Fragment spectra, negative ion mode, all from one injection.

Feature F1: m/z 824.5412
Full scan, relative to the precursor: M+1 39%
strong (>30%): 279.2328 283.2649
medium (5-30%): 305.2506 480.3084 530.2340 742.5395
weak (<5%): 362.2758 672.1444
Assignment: Unknown. Retention 14.6 min. Energy setting: 30.

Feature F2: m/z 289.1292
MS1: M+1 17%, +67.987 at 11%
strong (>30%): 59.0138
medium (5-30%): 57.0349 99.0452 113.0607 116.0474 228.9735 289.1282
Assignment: Best ion formula, uncertain: C13H21O7-. Retention 14.6 min. Energy setting: 30.
Fragment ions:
57.0349 C3H5O-
59.0138 C2H3O2-
99.0452 C5H7O2-
113.0607 C6H9O2-
289.1282 C13H21O7- (precursor)

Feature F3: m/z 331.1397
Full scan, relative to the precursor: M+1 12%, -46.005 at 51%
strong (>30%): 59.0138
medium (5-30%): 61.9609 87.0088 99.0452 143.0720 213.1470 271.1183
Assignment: The ion is C15H23O8-. Retention 14.6 min. Energy setting: 30.
Fragment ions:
59.0138 C2H3O2-
87.0088 C3H3O3-
99.0452 C5H7O2-
143.0720 C7H11O3-
271.1183 C13H19O6- loss of C2H4O2

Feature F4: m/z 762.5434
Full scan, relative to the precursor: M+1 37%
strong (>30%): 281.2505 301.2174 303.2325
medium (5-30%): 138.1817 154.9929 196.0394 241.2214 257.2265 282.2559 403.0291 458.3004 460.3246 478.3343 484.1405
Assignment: Ion C44H77NO7P-, likely [M-H]- of C44H78NO7P; structure open. Likely class: Glycerophospholipids. Retention 14.6 min. Energy setting: 30.
Fragment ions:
257.2265 C19H29-
301.2174 C20H29O2-
303.2325 C20H31O2-

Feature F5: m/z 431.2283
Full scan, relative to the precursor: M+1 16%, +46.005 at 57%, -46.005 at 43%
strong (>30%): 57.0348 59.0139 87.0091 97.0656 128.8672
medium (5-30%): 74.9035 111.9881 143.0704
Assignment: The ion is C21H35O9-. Retention 14.6 min. Energy setting: 30.
Fragment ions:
57.0348 C3H5O-
59.0139 C2H3O2-
87.0091 C3H3O3-
97.0656 C6H9O-
143.0704 C7H11O3-

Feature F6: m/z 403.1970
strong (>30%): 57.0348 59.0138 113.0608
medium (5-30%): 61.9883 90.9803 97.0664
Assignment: The ion is C19H31O9-. Retention 14.6 min. Energy setting: 30.
Fragment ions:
57.0348 C3H5O-
59.0138 C2H3O2-
97.0664 C6H9O-
113.0608 C6H9O2-

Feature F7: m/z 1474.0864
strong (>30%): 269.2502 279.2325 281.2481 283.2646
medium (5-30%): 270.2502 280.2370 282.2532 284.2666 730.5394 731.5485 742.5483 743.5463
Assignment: Not annotated. Retention 14.6 min. Energy setting: 30.

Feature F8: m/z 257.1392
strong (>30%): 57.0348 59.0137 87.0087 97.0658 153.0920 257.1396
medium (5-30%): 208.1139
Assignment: The ion is C13H21O5-. Retention 14.6 min. Energy setting: 30.
Fragment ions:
57.0348 C3H5O-
59.0137 C2H3O2-
87.0087 C3H3O3-
97.0658 C6H9O-
153.0920 C9H13O2-
257.1396 C13H21O5- (precursor)

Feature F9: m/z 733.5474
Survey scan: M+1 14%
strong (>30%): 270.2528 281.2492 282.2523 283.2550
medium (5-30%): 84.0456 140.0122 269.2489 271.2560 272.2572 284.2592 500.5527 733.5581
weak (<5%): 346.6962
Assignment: Unassigned. Retention 14.6 min. Energy setting: 30.

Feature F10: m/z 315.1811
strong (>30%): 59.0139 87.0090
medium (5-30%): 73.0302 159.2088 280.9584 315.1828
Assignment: The ion is C16H27O6-. Retention 14.6 min. Energy setting: 30.
Fragment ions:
59.0139 C2H3O2-
73.0302 C3H5O2-
87.0090 C3H3O3-
315.1828 C16H27O6- (precursor)

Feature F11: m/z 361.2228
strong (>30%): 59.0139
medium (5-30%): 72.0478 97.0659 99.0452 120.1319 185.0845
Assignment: The ion is C18H33O7-. Retention 14.6 min. Energy setting: 30.
Fragment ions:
59.0139 C2H3O2-
97.0659 C6H9O-
99.0452 C5H7O2-

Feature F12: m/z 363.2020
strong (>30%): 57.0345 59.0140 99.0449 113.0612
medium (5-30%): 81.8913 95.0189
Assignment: The ion is C17H31O8-. Retention 14.6 min. Energy setting: 30.
Fragment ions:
57.0345 C3H5O-
59.0140 C2H3O2-
99.0449 C5H7O2-
113.0612 C6H9O2-

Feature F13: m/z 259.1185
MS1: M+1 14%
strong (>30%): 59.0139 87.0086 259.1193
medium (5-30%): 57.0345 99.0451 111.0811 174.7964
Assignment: The ion is C12H19O6-. Retention 14.6 min. Energy setting: 30.
Fragment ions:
57.0345 C3H5O-
59.0139 C2H3O2-
87.0086 C3H3O3-
99.0451 C5H7O2-
111.0811 C7H11O-
259.1193 C12H19O6- (precursor)

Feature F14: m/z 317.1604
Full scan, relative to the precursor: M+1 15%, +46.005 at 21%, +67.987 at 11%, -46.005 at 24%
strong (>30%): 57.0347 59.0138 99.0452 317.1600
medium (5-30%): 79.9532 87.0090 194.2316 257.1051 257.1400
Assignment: The ion is C15H25O7-. Retention 14.6 min. Energy setting: 30.
Fragment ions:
57.0347 C3H5O-
59.0138 C2H3O2-
87.0090 C3H3O3-
99.0452 C5H7O2-
257.1400 C13H21O5- loss of C2H4O2
317.1600 C15H25O7- (precursor)

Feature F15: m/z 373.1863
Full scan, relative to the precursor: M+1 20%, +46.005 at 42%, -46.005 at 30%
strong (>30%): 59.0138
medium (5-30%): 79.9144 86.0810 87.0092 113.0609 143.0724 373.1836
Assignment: The ion is C18H29O8-. Retention 14.6 min. Energy setting: 30.
Fragment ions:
59.0138 C2H3O2-
87.0092 C3H3O3-
113.0609 C6H9O2-
373.1836 C18H29O8- (precursor)

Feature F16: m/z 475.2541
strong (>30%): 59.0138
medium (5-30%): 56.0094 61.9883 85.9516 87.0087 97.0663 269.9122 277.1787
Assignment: The ion is C23H39O10-. Another ion of the same compound would help confirm this. Retention 14.6 min. Energy setting: 30.
Fragment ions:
59.0138 C2H3O2-
87.0087 C3H3O3-
97.0663 C6H9O-

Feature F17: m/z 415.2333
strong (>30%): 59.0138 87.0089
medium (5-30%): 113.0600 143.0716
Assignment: The ion is C21H35O8-. Retention 14.6 min. Energy setting: 30.
Fragment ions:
59.0138 C2H3O2-
87.0089 C3H3O3-
113.0600 C6H9O2-
143.0716 C7H11O3-

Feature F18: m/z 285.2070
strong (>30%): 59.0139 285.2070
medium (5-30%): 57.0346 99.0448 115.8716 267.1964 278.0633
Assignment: The ion is C16H29O4-. Retention 14.6 min. Energy setting: 30.
Fragment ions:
57.0346 C3H5O-
59.0139 C2H3O2-
99.0448 C5H7O2-
267.1964 C16H27O3- loss of H2O
285.2070 C16H29O4- (precursor)

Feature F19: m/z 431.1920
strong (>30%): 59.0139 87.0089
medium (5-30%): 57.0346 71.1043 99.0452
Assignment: The ion is C20H31O10-. Retention 14.6 min. Energy setting: 30.
Fragment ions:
57.0346 C3H5O-
59.0139 C2H3O2-
87.0089 C3H3O3-
99.0452 C5H7O2-

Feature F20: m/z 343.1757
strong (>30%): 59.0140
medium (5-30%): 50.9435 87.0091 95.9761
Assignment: The ion is C17H27O7-. Retention 14.6 min. Energy setting: 30.
Fragment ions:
59.0140 C2H3O2-
87.0091 C3H3O3-

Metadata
Species: Caenorhabditis elegans
Instrument: Thermo Orbitrap ID-X Tribrid
Method: negative mode lipidomics, C18
Time: day 1 adult
Material: whole worms (day 1 adults)
Genotype: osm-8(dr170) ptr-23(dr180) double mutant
Medium: NGM plates with OP50, 51 mM NaCl
Run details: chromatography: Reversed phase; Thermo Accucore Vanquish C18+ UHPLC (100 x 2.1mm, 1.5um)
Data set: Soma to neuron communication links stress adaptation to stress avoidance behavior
